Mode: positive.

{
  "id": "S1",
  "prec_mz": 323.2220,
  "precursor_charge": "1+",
  "data": [[133.1011, 100, "C10H13+ (loss of C9H18O4)"], [231.1743, 69, "C16H23O+ (loss of C3H8O3)"], [147.1168, 68, "C11H15+ (loss of C8H16O4)"], [213.1638, 67, "C16H21+ (loss of C3H10O4)"], [121.1011, 65], [119.0856, 59, "C9H11+"], [323.2208, 52, "precursor"], [107.0856, 51, "C8H11+"], [109.0648, 50, "C7H9O+"], [188.0998, 48], [145.1012, 46, "C11H13+ (loss of C8H18O4)"], [123.0804, 44], [187.0963, 44, "C9H15O4+ (loss of C10H16)"], [105.0699, 43, "C8H9+"], [171.1169, 42, "C13H15+ (loss of C6H16O4)"], [93.0699, 42, "C7H9+"], [95.0856, 41, "C7H11+"], [81.0700, 41, "C6H9+"]]
}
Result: The ion is C19H31O4+. Confidence 1.00. Elutes at 9.3 min.

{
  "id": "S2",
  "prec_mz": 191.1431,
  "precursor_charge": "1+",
  "data": [[191.1430, 100, "precursor"], [121.0648, 10, "C8H9O+ (loss of C5H10)"], [135.1168, 10, "C10H15+ (loss of C3H4O)"], [107.0855, 9, "C8H11+ (loss of C5H8O)"], [131.0856, 8, "C10H11+ (loss of C3H8O)"], [173.1325, 8, "C13H17+ (loss of H2O)"], [121.1012, 6], [149.0961, 6, "C10H13O+ (loss of C3H6)"], [93.0700, 4, "C7H9+ (loss of C6H10O)"], [119.0855, 4, "C9H11+ (loss of C4H8O)"], [105.0698, 4, "C8H9+ (loss of C5H10O)"], [135.0805, 4, "C9H11O+ (loss of C4H8)"], [148.0883, 4, "C10H12O+•"], [145.1010, 4, "C11H13+ (loss of C2H6O)"], [133.1011, 3, "C10H13+ (loss of C3H6O)"], [95.0855, 3, "C7H11+ (loss of C6H8O)"], [163.1482, 3, "C12H19+ (loss of CO)"], [176.1194, 3, "C12H16O+•"]]
}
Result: The ion is C13H19O+. Confidence 1.00. Elutes at 9.7 min.

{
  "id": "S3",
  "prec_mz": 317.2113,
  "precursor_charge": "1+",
  "data": [[317.2107, 100, "precursor"], [149.0963, 90, "C10H13O+ (loss of C10H16O2)"], [119.0855, 88, "C9H11+ (loss of C11H18O3)"], [299.2008, 88, "C20H27O2+ (loss of H2O)"], [145.1013, 87, "C11H13+ (loss of C9H16O3)"], [81.0701, 84, "C6H9+"], [93.0699, 76, "C7H9+"], [97.0649, 72, "C6H9O+"], [95.0856, 67, "C7H11+"], [107.0857, 65, "C8H11+"], [131.0854, 64, "C10H11+ (loss of C10H18O3)"], [105.0700, 63, "C8H9+"], [121.1013, 61], [159.1167, 61, "C12H15+ (loss of C8H14O3)"], [299.1645, 60], [109.0650, 54, "C7H9O+"], [143.0856, 54, "C11H11+ (loss of C9H18O3)"], [107.0492, 53, "C7H7O+"]]
}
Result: Ion C20H29O3+, likely [M+H]+ of C20H28O3; structure open. Confidence 0.85. Elutes at 9.4 min.
Ranked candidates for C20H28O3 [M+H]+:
  0.24 hydroxyretinoate, CC(C=CC1=C(C)C(O)CCC1(C)C)=CC=CC(C)=CC(=O)O
  0.10 CCC=CC=COC=CC=CCC=CCC=CCCCC(=O)O
  0.06 CCC=CCC=CC=CC=CC1OC(=O)CCCC=CCC1O
  0.04 CC=CC1CC2OC2C1C=CCC=CCC=CCCCC(=O)O
  0.04 5,6-epoxyretinoate, CC(C=CC12OC1(C)CCCC2(C)C)=CC=CC(C)=CC(=O)O
  0.52 something else

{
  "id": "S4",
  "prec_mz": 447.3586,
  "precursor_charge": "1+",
  "data": [[403.3684, 100, "C26H47N2O+ (loss of CO2)"], [143.1180, 74, "C7H15N2O+"], [211.1806, 42, "C12H23N2O+"], [84.0809, 40, "C5H10N+"], [114.0914, 36, "C6H12NO+"], [447.3584, 26, "precursor"], [131.1179, 8, "C6H15N2O+"], [182.1541, 7, "C11H20NO+"], [109.1012, 6, "C8H13+"], [95.0857, 5, "C7H11+"], [199.1805, 5, "C11H23N2O+"], [107.0855, 4, "C8H11+"]]
}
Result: Ion C27H47N2O3+, likely [M+H]+ of C27H46N2O3; structure open. Confidence 0.91. Elutes at 9.3 min.

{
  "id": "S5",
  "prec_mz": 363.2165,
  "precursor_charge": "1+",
  "data": [[363.2150, 100, "precursor"], [313.1799, 22, "C20H25O3+ (loss of CH6O2)"], [267.1743, 13, "C19H23O+ (loss of C2H8O4)"], [295.1698, 11, "C20H23O2+ (loss of CH8O3)"], [81.0700, 11, "C6H9+"], [331.1907, 11, "C20H27O4+ (loss of CH4O)"], [145.1013, 10, "C11H13+"], [107.0856, 10, "C8H11+"], [109.0648, 10, "C7H9O+"], [93.0699, 9, "C7H9+"], [119.0855, 9, "C9H11+"], [97.0649, 9, "C6H9O+"], [159.1169, 9, "C12H15+"], [95.0856, 9, "C7H11+"], [123.0806, 9], [95.0491, 8, "C6H7O+"], [157.1013, 8, "C12H13+"], [135.0804, 8, "C9H11O+"]]
}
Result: Ion C21H31O5+, likely [M+H]+ of C21H30O5; structure open. Confidence 0.72. Elutes at 9.8 min.

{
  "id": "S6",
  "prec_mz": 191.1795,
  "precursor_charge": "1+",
  "data": [[135.1168, 100, "C10H15+ (loss of C4H8)"], [121.1012, 88], [107.0856, 87, "C8H11+ (loss of C6H12)"], [131.0855, 77], [191.1791, 75, "precursor"], [173.1324, 71], [133.1011, 64, "C10H13+ (loss of C4H10)"], [145.1011, 51], [93.0699, 46, "C7H9+ (loss of C7H14)"], [95.0855, 44, "C7H11+ (loss of C7H12)"], [149.0962, 43], [149.1324, 39, "C11H17+ (loss of C3H6)"], [105.0699, 37, "C8H9+ (loss of C6H14)"], [135.0803, 33], [119.0856, 33, "C9H11+ (loss of C5H12)"], [147.1168, 29, "C11H15+ (loss of C3H8)"], [173.0964, 27], [83.0857, 27, "C6H11+ (loss of C8H12)"]]
}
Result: The ion is C14H23+. Confidence 1.00. Elutes at 9.8 min.

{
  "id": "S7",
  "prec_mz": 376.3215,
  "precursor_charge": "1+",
  "data": [[376.3211, 100, "precursor"], [116.0706, 49, "C5H10NO2+"], [98.0601, 18, "C5H8NO+"], [308.2584, 17, "C19H34NO2+ (loss of C5H8)"], [109.1012, 4, "C8H13+"], [149.1325, 4, "C11H17+"], [306.2424, 3, "C19H32NO2+ (loss of C5H10)"], [95.0855, 3, "C7H11+"], [205.1951, 3, "C15H25+ (loss of C9H17NO2)"], [123.1169, 3, "C9H15+"], [184.1334, 3, "C10H18NO2+ (loss of C14H24)"], [135.1168, 3, "C10H15+"], [87.0441, 3, "C4H7O2+"], [121.1011, 2], [210.1852, 2, "C13H24NO+ (loss of C11H18O)"]]
}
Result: Ion C24H42NO2+, likely [M+H]+ of C24H41NO2; structure open. Confidence 0.73. Elutes at 9.5 min.

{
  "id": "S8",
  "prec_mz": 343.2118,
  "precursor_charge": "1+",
  "data": [[157.0860, 100, "C8H13O3+ (loss of C10H18O3)"], [139.0753, 80, "C8H11O2+"], [111.0805, 34, "C7H11O+"], [97.0648, 24, "C6H9O+"], [173.1174, 22, "C9H17O3+ (loss of C9H14O3)"], [311.1857, 21, "C17H27O5+ (loss of CH4O)"], [109.1012, 20, "C8H13+"], [129.0546, 12, "C6H9O3+"], [155.1065, 10, "C9H15O2+ (loss of C9H16O4)"], [115.0754, 10, "C6H11O2+"], [83.0856, 9, "C6H11+"], [95.0855, 9, "C7H11+"], [101.0597, 9, "C5H9O2+"], [93.0700, 7, "C7H9+"], [127.0752, 6, "C7H11O2+"], [81.0700, 6, "C6H9+"], [119.0854, 6, "C9H11+"], [95.0492, 6, "C6H7O+"]]
}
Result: The ion is C18H31O6+. Confidence 0.99. Elutes at 9.7 min.

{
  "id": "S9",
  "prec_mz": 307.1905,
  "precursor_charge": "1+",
  "data": [[307.1886, 100, "precursor"], [155.1066, 58, "C9H15O2+ (loss of C9H12O2)"], [243.1380, 52, "C16H19O2+ (loss of C2H8O2)"], [197.1325, 45, "C15H17+ (loss of C3H10O4)"], [289.1797, 29, "C18H25O3+ (loss of H2O)"], [239.1255, 28], [109.0648, 24, "C7H9O+ (loss of C11H18O3)"], [119.0855, 23, "C9H11+ (loss of C9H16O4)"], [81.0701, 22, "C6H9+"], [93.0700, 21, "C7H9+"], [95.0856, 21, "C7H11+"], [113.0961, 21, "C7H13O+ (loss of C11H14O3)"], [123.0804, 21], [105.0699, 20, "C8H9+"], [159.1169, 19, "C12H15+ (loss of C6H12O4)"], [173.0961, 18, "C12H13O+ (loss of C6H14O3)"], [163.1120, 18, "C11H15O+ (loss of C7H12O3)"], [107.0855, 17, "C8H11+"]]
}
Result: The ion is C18H27O4+. Confidence 0.99. Elutes at 9.3 min.

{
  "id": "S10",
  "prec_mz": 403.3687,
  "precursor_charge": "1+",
  "data": [[114.0914, 100, "C6H12NO+"], [131.1179, 99, "C6H15N2O+"], [403.3683, 71, "precursor"], [199.1805, 44, "C11H23N2O+"], [81.0701, 38, "C6H9+"], [95.0856, 10, "C7H11+"], [113.9638, 6], [143.1180, 5, "C7H15N2O+"], [137.1326, 5, "C10H17+"], [121.1012, 4], [335.3055, 4, "C21H39N2O+ (loss of C5H8)"]]
}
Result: Ion C26H47N2O+, likely [M+H]+ of C26H46N2O; structure open. Likely class: Prenol lipids. Confidence 0.99. Elutes at 9.8 min.
Ranked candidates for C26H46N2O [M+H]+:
  0.16 CC(=O)NCCCCN(CC=C(C)C)CC=C(C)CCC=C(C)CCC=C(C)C (in silico)
  0.84 something else

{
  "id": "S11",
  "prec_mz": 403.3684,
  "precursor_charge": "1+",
  "data": [[403.3683, 100, "precursor"], [143.1179, 69, "C7H15N2O+"], [335.3058, 28, "C21H39N2O+ (loss of C5H8)"], [84.0809, 24, "C5H10N+"], [114.0914, 19, "C6H12NO+"], [131.1179, 5, "C6H15N2O+"], [276.1313, 3], [149.1326, 3, "C11H17+"], [109.1013, 3, "C8H13+"], [211.1805, 3, "C12H23N2O+ (loss of C14H24)"]]
}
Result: Ion C26H47N2O+, likely [M+H]+ of C26H46N2O; structure open. Likely class: Prenol lipids. Confidence 0.93. Elutes at 9.3 min.
Ranked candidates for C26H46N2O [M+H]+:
  0.10 CC(=O)NCCCCNCC=C(C)CCC=C(C)CCC=C(C)CCC=C(C)C (in silico)
  0.03 C=C1CCC2C(C)(C)CCCC2(C)C1CCC(C)=CCNCCCCNC(C)=O (in silico)
  0.87 something else

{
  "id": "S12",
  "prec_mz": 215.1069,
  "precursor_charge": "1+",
  "data": [[187.1117, 100, "C13H15O+ (loss of CO)"], [215.1069, 93, "precursor"], [159.0805, 70, "C11H11O+ (loss of C3H4O)"], [159.1168, 60, "C12H15+ (loss of C2O2)"], [172.0882, 49, "C12H12O+•"], [169.1012, 43, "C13H13+ (loss of CH2O2)"], [197.0960, 28, "C14H13O+ (loss of H2O)"], [173.0961, 17, "C12H13O+ (loss of C2H2O)"], [154.0777, 13, "C12H10+•"], [145.1011, 9, "C11H13+ (loss of C3H2O2)"], [131.0854, 7, "C10H11+ (loss of C4H4O2)"], [179.0853, 7, "C14H11+ (loss of 2 H2O)"], [137.1324, 6], [156.0935, 6], [95.0855, 5, "C7H11+ (loss of C7H4O2)"], [141.0698, 5, "C11H9+ (loss of C3H6O2)"], [182.0725, 5], [157.0648, 5, "C11H9O+ (loss of C3H6O)"]]
}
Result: The ion is C14H15O2+. Confidence 1.00. Elutes at 9.3 min.

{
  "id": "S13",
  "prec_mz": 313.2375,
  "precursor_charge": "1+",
  "data": [[109.1012, 100, "C8H13+"], [95.0856, 37, "C7H11+"], [123.1168, 33, "C9H15+ (loss of C9H18O4)"], [231.2107, 25, "C17H27+ (loss of CH6O4)"], [83.0857, 23, "C6H11+"], [121.1012, 21], [107.0855, 20, "C8H11+"], [149.1326, 20, "C11H17+ (loss of C7H16O4)"], [135.1169, 20, "C10H15+ (loss of C8H18O4)"], [81.0701, 19, "C6H9+"], [151.1483, 19, "C11H19+ (loss of C7H14O4)"], [125.0961, 18, "C8H13O+ (loss of C10H20O3)"], [137.1325, 15, "C10H17+ (loss of C8H16O4)"], [143.1066, 15, "C8H15O2+ (loss of C10H18O2)"], [295.2269, 14, "C18H31O3+ (loss of H2O)"], [115.0755, 12, "C6H11O2+ (loss of C12H22O2)"], [85.0649, 12, "C5H9O+"], [123.0804, 11]]
}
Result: The ion is C18H33O4+. Confidence 1.00. Elutes at 9.7 min.

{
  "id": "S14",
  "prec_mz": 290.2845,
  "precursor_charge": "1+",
  "data": [[290.2842, 100, "precursor"], [98.0964, 18, "C6H12N+ (loss of C14H24)"], [84.0809, 16, "C5H10N+"], [109.1012, 2, "C8H13+ (loss of C12H23N)"], [149.1326, 2, "C11H17+ (loss of C9H19N)"], [95.0856, 2, "C7H11+ (loss of C13H25N)"], [135.1169, 2, "C10H15+ (loss of C10H21N)"], [205.1953, 2, "C15H25+ (loss of C5H11N)"], [81.0700, 2, "C6H9+"], [123.1167, 2, "C9H15+ (loss of C11H21N)"], [105.0336, 1], [222.1485, 1], [83.0856, 1, "C6H11+"], [121.1012, 1], [107.0854, 1, "C8H11+ (loss of C12H25N)"], [189.1116, 1], [111.0804, 1], [241.1433, 1]]
}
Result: The ion is C20H36N+. Confidence 0.99. Elutes at 9.5 min.

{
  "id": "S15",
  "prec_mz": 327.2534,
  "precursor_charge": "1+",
  "data": [[277.2161, 100, "C18H29O2+ (loss of CH6O2)"], [121.1012, 89], [139.1116, 75, "C9H15O+ (loss of C10H20O3)"], [95.0855, 64, "C7H11+"], [113.0960, 59, "C7H13O+"], [85.1013, 55, "C6H13+"], [98.9842, 55], [93.0699, 53, "C7H9+"], [81.0700, 52, "C6H9+"], [295.2261, 44, "C18H31O3+ (loss of CH4O)"], [107.0855, 42, "C8H11+"], [309.2425, 39, "C19H33O3+ (loss of H2O)"], [123.0805, 36], [183.1379, 35, "C11H19O2+ (loss of C8H16O2)"], [149.0960, 32, "C10H13O+ (loss of C9H22O3)"], [217.1437, 32, "C11H21O4+ (loss of C8H14)"], [109.0648, 30, "C7H9O+"], [97.0648, 28, "C6H9O+"]]
}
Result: Ion C19H35O4+, likely [M+H]+ of C19H34O4; structure open. Confidence 0.93. Elutes at 9.6 min.

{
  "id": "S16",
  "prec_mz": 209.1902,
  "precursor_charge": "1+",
  "data": [[209.1899, 100, "precursor"], [153.1274, 81, "C10H17O+ (loss of C4H8)"], [135.1168, 62, "C10H15+ (loss of C4H10O)"], [95.0856, 56, "C7H11+ (loss of C7H14O)"], [125.0961, 48, "C8H13O+ (loss of C6H12)"], [107.0856, 39, "C8H11+ (loss of C6H14O)"], [121.1012, 33], [109.1012, 32, "C8H13+ (loss of C6H12O)"], [191.1797, 23, "C14H23+ (loss of H2O)"], [93.0700, 21, "C7H9+ (loss of C7H16O)"], [83.0857, 20, "C6H11+ (loss of C8H14O)"], [81.0701, 18, "C6H9+ (loss of C8H16O)"], [149.1326, 18, "C11H17+ (loss of C3H8O)"], [149.0962, 15], [111.0805, 14, "C7H11O+ (loss of C7H14)"], [85.1013, 14, "C6H13+ (loss of C8H12O)"], [167.1431, 13, "C11H19O+ (loss of C3H6)"], [85.0649, 12, "C5H9O+ (loss of C9H16)"]]
}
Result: The ion is C14H25O+. Confidence 1.00. Elutes at 9.5 min.

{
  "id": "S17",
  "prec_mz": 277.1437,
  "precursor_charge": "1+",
  "data": [[149.0234, 100, "C8H5O3+ (loss of C8H16O)"], [123.0804, 70], [179.1067, 28, "C11H15O2+ (loss of C5H6O2)"], [277.1425, 27, "precursor"], [159.1169, 23, "C12H15+ (loss of C4H6O4)"], [125.0961, 18, "C8H13O+ (loss of C8H8O3)"], [219.1381, 16, "C14H19O2+ (loss of C2H2O2)"], [107.0856, 15, "C8H11+ (loss of C8H10O4)"], [175.0754, 14, "C11H11O2+ (loss of C5H10O2)"], [109.0649, 12, "C7H9O+ (loss of C9H12O3)"], [177.1273, 12, "C12H17O+ (loss of C4H4O3)"], [259.1695, 11], [161.0962, 10, "C11H13O+ (loss of C5H8O3)"], [119.0856, 10, "C9H11+ (loss of C7H10O4)"], [109.1013, 10, "C8H13+ (loss of C8H8O4)"], [203.0703, 9, "C12H11O3+ (loss of C4H10O)"], [111.0805, 9, "C7H11O+ (loss of C9H10O3)"], [175.1115, 8, "C12H15O+ (loss of C4H6O3)"]]
}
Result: The ion is C16H21O4+. Confidence 0.94. Elutes at 9.3 min.

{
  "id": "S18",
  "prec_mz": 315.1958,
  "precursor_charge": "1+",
  "data": [[315.1947, 100, "precursor"], [187.1118, 50, "C13H15O+ (loss of C7H12O2)"], [125.0962, 46, "C8H13O+ (loss of C12H14O2)"], [173.0960, 39, "C12H13O+ (loss of C8H14O2)"], [297.1850, 37, "C20H25O2+ (loss of H2O)"], [95.0855, 26, "C7H11+"], [93.0700, 25, "C7H9+"], [185.0959, 24, "C13H13O+ (loss of C7H14O2)"], [107.0855, 23, "C8H11+"], [121.0648, 23, "C8H9O+ (loss of C12H18O2)"], [109.1012, 22, "C8H13+"], [159.0808, 21, "C11H11O+ (loss of C9H16O2)"], [119.0855, 21, "C9H11+ (loss of C11H16O3)"], [81.0700, 20, "C6H9+"], [133.1011, 20, "C10H13+ (loss of C10H14O3)"], [149.0594, 19, "C9H9O2+ (loss of C11H18O)"], [109.0649, 19, "C7H9O+"], [147.0804, 18, "C10H11O+ (loss of C10H16O2)"]]
}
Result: The ion is C20H27O3+. Confidence 1.00. Elutes at 9.7 min.

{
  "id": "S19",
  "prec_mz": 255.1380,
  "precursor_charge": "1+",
  "data": [[105.0335, 100, "C7H5O+ (loss of C10H14O)"], [255.1382, 71, "precursor"], [209.1326, 39, "C16H17+ (loss of CH2O2)"], [222.1040, 33, "C16H14O+•"], [237.1275, 29, "C17H17O+ (loss of H2O)"], [191.1067, 24, "C12H15O2+ (loss of C5H4)"], [163.1118, 20, "C11H15O+ (loss of C6H4O)"], [227.1429, 20, "C16H19O+ (loss of CO)"], [91.0543, 20, "C7H7+ (loss of C10H12O2)"], [115.0542, 20, "C9H7+ (loss of C8H12O2)"], [159.0805, 19, "C11H11O+ (loss of C6H8O)"], [194.1090, 18, "C15H14+•"], [149.0961, 17, "C10H13O+ (loss of C7H6O)"], [131.0855, 16, "C10H11+ (loss of C7H8O2)"], [145.1012, 16, "C11H13+ (loss of C6H6O2)"], [199.0754, 11, "C13H11O2+ (loss of C4H8)"], [199.1230, 11], [135.0804, 11, "C9H11O+ (loss of C8H8O)"]]
}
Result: The ion is C17H19O2+. Confidence 1.00. Elutes at 9.9 min.

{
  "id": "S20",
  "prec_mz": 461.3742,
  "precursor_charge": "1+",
  "data": [[461.3737, 100, "precursor"], [201.1233, 55, "C9H17N2O3+"], [84.0809, 37, "C5H10N+"], [393.3111, 28, "C23H41N2O3+ (loss of C5H8)"], [169.0972, 16, "C8H13N2O2+"], [172.0968, 13, "C8H14NO3+"], [361.2850, 9, "C22H37N2O2+ (loss of C6H12O)"], [109.1012, 5, "C8H13+"], [189.1234, 5, "C8H17N2O3+"], [149.1324, 4, "C11H17+"], [135.1169, 3, "C10H15+"], [95.0856, 3, "C7H11+"], [123.1168, 3, "C9H15+"], [121.1012, 3], [293.2948, 3, "C19H37N2+ (loss of C9H12O3)"], [107.0856, 3, "C8H11+"], [101.1075, 3, "C5H13N2+"], [269.1852, 2, "C14H25N2O3+ (loss of C14H24)"]]
}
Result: Ion C28H49N2O3+, likely [M+H]+ of C28H48N2O3; structure open. Confidence 0.96. Elutes at 9.5 min.

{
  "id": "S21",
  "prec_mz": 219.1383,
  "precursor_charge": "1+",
  "data": [[219.1383, 100, "precursor"], [175.1481, 61, "C13H19+ (loss of CO2)"], [159.1169, 51, "C12H15+ (loss of C2H4O2)"], [119.0856, 33, "C9H11+ (loss of C5H8O2)"], [105.0699, 33, "C8H9+ (loss of C6H10O2)"], [145.1012, 31, "C11H13+ (loss of C3H6O2)"], [133.1012, 30, "C10H13+ (loss of C4H6O2)"], [89.0598, 29], [201.1637, 28], [121.1012, 22], [161.1326, 22, "C12H17+ (loss of C2H2O2)"], [107.0703, 18], [173.1326, 18, "C13H17+ (loss of CH2O2)"], [177.1637, 17], [201.1274, 16, "C14H17O+ (loss of H2O)"], [107.0855, 15, "C8H11+ (loss of C6H8O2)"], [131.0855, 15, "C10H11+ (loss of C4H8O2)"], [95.0855, 15, "C7H11+ (loss of C7H8O2)"]]
}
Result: The ion is C14H19O2+. Confidence 0.99. Elutes at 9.5 min.

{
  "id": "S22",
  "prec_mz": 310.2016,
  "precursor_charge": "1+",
  "data": [[265.1799, 100, "C16H25O3+ (loss of CH3NO)"], [195.1380, 15, "C12H19O2+ (loss of C5H9NO2)"], [191.1068, 9, "C12H15O2+ (loss of C5H13NO2)"], [219.1016, 8], [135.0804, 8, "C9H11O+ (loss of C8H17NO3)"], [293.1747, 8, "C17H25O4+ (loss of NH3)"], [275.1644, 8, "C17H23O3+ (loss of H2O + NH3)"], [149.0961, 7, "C10H13O+ (loss of C7H15NO3)"], [246.1572, 7], [269.1747, 6, "C15H25O4+ (loss of C2H3N)"], [200.1513, 6], [121.0646, 5, "C8H9O+ (loss of C9H19NO3)"], [237.1123, 5, "C13H17O4+ (loss of C4H11N)"], [153.0914, 5, "C9H13O2+ (loss of C8H15NO2)"], [93.0701, 4, "C7H9+"], [211.1325, 4, "C12H19O3+ (loss of C5H9NO)"]]
}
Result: The ion is C17H28NO4+. Confidence 1.00. Elutes at 9.8 min.

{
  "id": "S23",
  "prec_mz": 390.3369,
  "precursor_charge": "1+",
  "data": [[390.3366, 100, "precursor"], [130.0863, 50, "C6H12NO2+"], [101.0598, 23, "C5H9O2+"], [322.2741, 20, "C20H36NO2+ (loss of C5H8)"], [98.0601, 11, "C5H8NO+"], [95.0856, 6, "C7H11+"], [149.1326, 5, "C11H17+"], [109.1013, 5, "C8H13+"], [107.0855, 5, "C8H11+"], [320.2586, 4, "C20H34NO2+ (loss of C5H10)"], [123.1168, 4, "C9H15+"], [121.1012, 4], [198.1490, 3, "C11H20NO2+ (loss of C14H24)"], [135.1166, 3, "C10H15+"], [81.0701, 3, "C6H9+"], [93.0701, 3, "C7H9+"], [109.0649, 3, "C7H9O+"], [100.0760, 3, "C5H10NO+"]]
}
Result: Ion C25H44NO2+, likely [M+H]+ of C25H43NO2; structure open. Confidence 0.84. Elutes at 9.9 min.

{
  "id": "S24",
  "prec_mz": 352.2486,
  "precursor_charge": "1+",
  "data": [[205.1223, 100, "C13H17O2+ (loss of C7H17NO2)"], [187.1116, 56, "C13H15O+ (loss of C7H19NO3)"], [145.1011, 55, "C11H13+"], [169.1011, 49, "C13H13+ (loss of C7H21NO4)"], [97.0648, 46, "C6H9O+"], [119.0855, 43, "C9H11+"], [91.0542, 27, "C7H7+"], [299.2004, 24, "C20H27O2+ (loss of 2 H2O + NH3)"], [131.0855, 23, "C10H11+"], [159.1168, 23, "C12H15+ (loss of C8H19NO4)"], [105.0698, 23, "C8H9+"], [117.0698, 22, "C9H9+"], [143.0855, 22, "C11H11+"], [185.1323, 20, "C14H17+ (loss of C6H17NO4)"], [183.1167, 19, "C14H15+ (loss of C6H19NO4)"], [157.1011, 16, "C12H13+ (loss of C8H21NO4)"], [141.0697, 14, "C11H9+"], [93.0699, 13, "C7H9+"]]
}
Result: Ion C20H34NO4+, likely [M+NH4]+ of C20H30O4; structure open. Confidence 0.99. Elutes at 9.3 min.

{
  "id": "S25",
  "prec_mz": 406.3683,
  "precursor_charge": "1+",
  "data": [[406.3683, 100, "precursor"], [84.0809, 23, "C5H10N+"], [274.2529, 19, "C19H32N+ (loss of C7H16O2)"], [114.0914, 14, "C6H12NO+"], [374.3416, 11, "C25H44NO+ (loss of CH4O)"], [306.2792, 10, "C20H36NO+ (loss of C6H12O)"], [109.1014, 8, "C8H13+"], [107.0857, 7, "C8H11+"], [123.0804, 7], [95.0854, 6, "C7H11+"], [85.0649, 6, "C5H9O+"], [81.0700, 6, "C6H9+"], [93.0699, 6, "C7H9+"], [121.1011, 6], [149.1325, 6, "C11H17+"], [97.0648, 5, "C6H9O+"], [149.0963, 5, "C10H13O+"], [135.1166, 5, "C10H15+"]]
}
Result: The ion is C26H48NO2+. Confidence 0.94. Elutes at 10.0 min.

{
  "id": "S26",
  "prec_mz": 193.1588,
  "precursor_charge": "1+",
  "data": [[193.1586, 100, "precursor"], [175.1481, 98, "C13H19+ (loss of H2O)"], [95.0856, 49, "C7H11+ (loss of C6H10O)"], [133.1012, 43, "C10H13+ (loss of C3H8O)"], [119.0855, 38, "C9H11+ (loss of C4H10O)"], [81.0701, 32, "C6H9+ (loss of C7H12O)"], [109.1012, 26, "C8H13+ (loss of C5H8O)"], [93.0699, 25, "C7H9+ (loss of C6H12O)"], [147.1168, 24, "C11H15+ (loss of C2H6O)"], [107.0856, 24, "C8H11+ (loss of C5H10O)"], [105.0699, 22, "C8H9+ (loss of C5H12O)"], [149.1325, 21, "C11H17+ (loss of C2H4O)"], [91.0543, 16, "C7H7+ (loss of C6H14O)"], [135.1168, 15, "C10H15+ (loss of C3H6O)"], [121.1012, 12], [79.0544, 11, "C6H7+ (loss of C7H14O)"], [97.0648, 8, "C6H9O+ (loss of C7H12)"], [111.0804, 8, "C7H11O+ (loss of C6H10)"]]
}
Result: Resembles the [M+H]+ spectrum of b-Caryophyllene oxide (C=C1CCC2OC2(C)CCC2C1CC2(C)C, m/z 221.1900); the precursor differs by -C2H4. 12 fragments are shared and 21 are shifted. Ion C13H21O+, neutral C13H20O. The link is tentative. Elutes at 9.4 min.

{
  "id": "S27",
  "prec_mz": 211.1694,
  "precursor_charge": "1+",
  "data": [[95.0855, 100, "C7H11+ (loss of C6H12O2)"], [175.1481, 79, "C13H19+ (loss of 2 H2O)"], [109.1012, 64, "C8H13+ (loss of C5H10O2)"], [81.0701, 46, "C6H9+ (loss of C7H14O2)"], [133.1011, 43, "C10H13+ (loss of C3H10O2)"], [119.0855, 43], [83.0857, 41, "C6H11+ (loss of C7H12O2)"], [193.1586, 34, "C13H21O+ (loss of H2O)"], [93.0699, 28, "C7H9+ (loss of C6H14O2)"], [97.1012, 27, "C7H13+ (loss of C6H10O2)"], [105.0699, 21, "C8H9+ (loss of C5H14O2)"], [107.0855, 21, "C8H11+ (loss of C5H12O2)"], [147.1168, 21, "C11H15+ (loss of C2H8O2)"], [97.0648, 19, "C6H9O+ (loss of C7H14O)"], [211.1691, 18, "precursor"], [151.1481, 18, "C11H19+ (loss of C2H4O2)"], [91.0543, 17, "C7H7+ (loss of C6H16O2)"], [137.0961, 15, "C9H13O+ (loss of C4H10O)"]]
}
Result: Level 3: related to the [M+H-H2O]+ ion of 3-hydroxylauric acid, CCCCCCCCCC(O)CC(=O)O, with +C (+12.0000 Da). (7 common, 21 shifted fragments) Ion formula C13H23O2+. Treat the relationship as a lead only. Elutes at 9.4 min.

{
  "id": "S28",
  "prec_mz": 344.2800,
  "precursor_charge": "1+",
  "data": [[210.1853, 100, "C13H24NO+ (loss of C6H14O3)"], [117.0910, 87, "C6H13O2+"], [89.0598, 18], [95.0855, 9, "C7H11+"], [109.1011, 7, "C8H13+"], [81.0701, 6, "C6H9+"], [121.1012, 5]]
}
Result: Best ion formula, uncertain: C19H38NO4+. Confidence 0.79. Elutes at 9.5 min.

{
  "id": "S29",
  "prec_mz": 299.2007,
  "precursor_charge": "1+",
  "data": [[299.2005, 100, "precursor"], [145.1011, 50, "C11H13+ (loss of C9H14O2)"], [109.1011, 46, "C8H13+ (loss of C12H14O2)"], [85.0649, 39, "C5H9O+"], [95.0855, 34, "C7H11+"], [119.0854, 26, "C9H11+ (loss of C11H16O2)"], [111.0804, 25, "C7H11O+ (loss of C13H16O)"], [93.0699, 25, "C7H9+"], [81.0700, 25, "C6H9+"], [121.1011, 24], [107.0857, 24, "C8H11+ (loss of C12H16O2)"], [97.0648, 24, "C6H9O+"], [133.1010, 20, "C10H13+ (loss of C10H14O2)"], [171.1164, 19, "C13H15+ (loss of C7H12O2)"], [157.1013, 19, "C12H13+ (loss of C8H14O2)"], [105.0699, 17, "C8H9+ (loss of C12H18O2)"], [123.0804, 17], [137.0960, 17, "C9H13O+ (loss of C11H14O)"]]
}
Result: The ion is C20H27O2+. Confidence 1.00. Co-elutes with S24, which gives this ion as a fragment: possibly formed in the source. Elutes at 9.3 min.

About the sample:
Source given for the study: environmental samples
Mass spectrometer: Q Exactive
Preparation in this study: DOM solid-phase extracted on PPL cartridges, eluted with methanol; LC-MS on Q Exactive.
Material: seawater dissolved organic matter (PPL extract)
Setting: water depth 12 m
Extract: PPL solid-phase extraction, methanol
Project: DOM - Patagonia Fjord
